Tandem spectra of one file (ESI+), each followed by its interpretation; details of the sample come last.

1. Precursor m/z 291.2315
tall [33-100%]: m/z 105.0697 [C8H9+]; 119.0853 [C9H11+]; 133.1009 [C10H13+]; 217.1948 [C16H25+ (C3H6O2 lost)]; 231.2103 [C17H27+ (C2H4O2 lost)]; 259.2053 [C18H27O+ (CH4O lost)]; 291.2316 [C19H31O2+ precursor]
medium [8-33%]: m/z 57.0703 [C4H9+]; 67.0545 [C5H7+]; 69.0701 [C5H9+]; 79.0543 [C6H7+]; 81.0699 [C6H9+]; 91.0541 [C7H7+]; 93.0697 [C7H9+]; 95.0854 [C7H11+]; 107.0853 [C8H11+]; 121.1010 [C9H13+]; 131.0853 [C10H11+]; 135.1166 [C10H15+]; 147.0802 [C10H11O+]; 147.1165 [C11H15+]; 157.1010 [C12H13+]; 161.0959 [C11H13O+]; 161.1322 [C12H17+]; 171.1164; 175.1114 [C12H15O+]; 175.1478 [C13H19+]; 241.1947 [C18H25+ (CH6O2 lost)]
Composition C19H31O2+; not identified further. Estimated probability 1.00. tR 6.8 min.

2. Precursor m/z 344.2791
tall [33-100%]: m/z 57.0703 [C4H9+]; 71.0857 [C5H11+]; 81.0699 [C6H9+]; 111.0439 [C6H7O2+]; 115.0752 [C6H11O2+]; 129.0544 [C6H9O3+]; 141.1271 [C9H17O+]; 143.0701 [C7H11O3+]; 161.0807 [C7H13O4+]
medium [8-33%]: m/z 55.0546 [C4H7+]; 67.0545 [C5H7+]; 69.0701 [C5H9+]; 73.0650 [C4H9O+]; 79.0542 [C6H7+]; 83.0491 [C5H7O+]; 93.0700 [C7H9+]; 97.0648 [C6H9O+]; 113.0594 [C6H9O2+]; 119.0853 [C9H11+]; 123.1166 [C9H15+]; 133.1009 [C10H13+]; 145.0856 [C7H13O3+]; 184.1331 [C10H18NO2+]; 193.1585; 231.2110 [C17H27+]; 259.2054 [C18H27O+ (CH11NO3 lost)]; 277.2168 [C18H29O2+ (CH9NO2 lost)]; 309.2410
Composition C19H38NO4+; not identified further. Estimated probability 0.91. tR 6.8 min.

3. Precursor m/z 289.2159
tall [33-100%]: m/z 91.0542 [C7H7+]; 105.0698 [C8H9+]; 119.0854 [C9H11+]; 133.1010 [C10H13+]; 147.1167 [C11H15+]; 159.1168 [C12H15+]; 173.1323 [C13H17+]; 289.2159 [C19H29O2+ precursor]
medium [8-33%]: m/z 67.0545 [C5H7+]; 69.0702 [C5H9+]; 79.0543 [C6H7+]; 81.0700 [C6H9+]; 93.0699 [C7H9+]; 95.0854 [C7H11+]; 107.0855 [C8H11+]; 109.1012 [C8H13+]; 117.0698 [C9H9+]; 131.0854 [C10H11+]; 145.1010 [C11H13+]; 157.1012 [C12H13+]; 161.1323 [C12H17+]; 169.1011; 171.1167 [C13H15+]; 183.1167; 197.1327; 215.1788 [C16H23+ (C3H6O2 lost)]; 239.1794 [C18H23+ (CH6O2 lost)]; 257.1897 [C18H25O+ (CH4O lost)]
Composition C19H29O2+; not identified further. Estimated probability 1.00. tR 6.7 min.

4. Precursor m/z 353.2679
tall [33-100%]: m/z 165.1272 [C11H17O+]; 317.2471 [C21H33O2+ (2 H2O lost)]; 335.2575 [C21H35O3+ (H2O lost)]; 353.2666 [C21H37O4+ precursor]
medium [8-33%]: m/z 67.0545 [C5H7+]; 69.0701 [C5H9+]; 71.0857 [C5H11+]; 81.0699 [C6H9+]; 83.0855 [C6H11+]; 93.0698 [C7H9+]; 95.0854 [C7H11+]; 99.0803 [C6H11O+]; 105.0697 [C8H9+]; 107.0853 [C8H11+]; 109.0647 [C7H9O+]; 109.1011 [C8H13+]; 119.0855 [C9H11+]; 121.1010 [C9H13+]; 133.1009 [C10H13+]; 145.1010 [C11H13+]; 209.1896 [C14H25O+]; 289.2523 [C20H33O+ (CH2O2 + H2O lost)]
short [0-8%]: m/z 135.0803 [C9H11O+]; 135.1164 [C10H15+]; 147.1167 [C11H15+]; 161.1323 [C12H17+]; 175.1478 [C13H19+]; 177.1273 [C12H17O+]
Ion C21H37O4+, likely [M+H]+ of C21H36O4; structure open. Estimated probability 0.92. tR 6.8 min.

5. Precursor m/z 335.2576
tall [33-100%]: m/z 165.1272 [C11H17O+]; 335.2576 [C21H35O3+ precursor]
medium [8-33%]: m/z 71.0857 [C5H11+]; 99.0803 [C6H11O+]; 317.2471 [C21H33O2+ (H2O lost)]
short [0-8%]: m/z 81.0700 [C6H9+]; 93.0698 [C7H9+]; 95.0854 [C7H11+]; 107.0855 [C8H11+]; 109.0647 [C7H9O+]; 119.0853 [C9H11+]; 145.1010 [C11H13+]; 201.1634 [C15H21+]; 219.1743 [C15H23O+]
Composition C21H35O3+; not identified further. Estimated probability 0.99. May be an in-source fragment of scan 4. tR 6.7 min.

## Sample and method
Source given for the study: environmental samples
MS platform: Q Exactive
Method: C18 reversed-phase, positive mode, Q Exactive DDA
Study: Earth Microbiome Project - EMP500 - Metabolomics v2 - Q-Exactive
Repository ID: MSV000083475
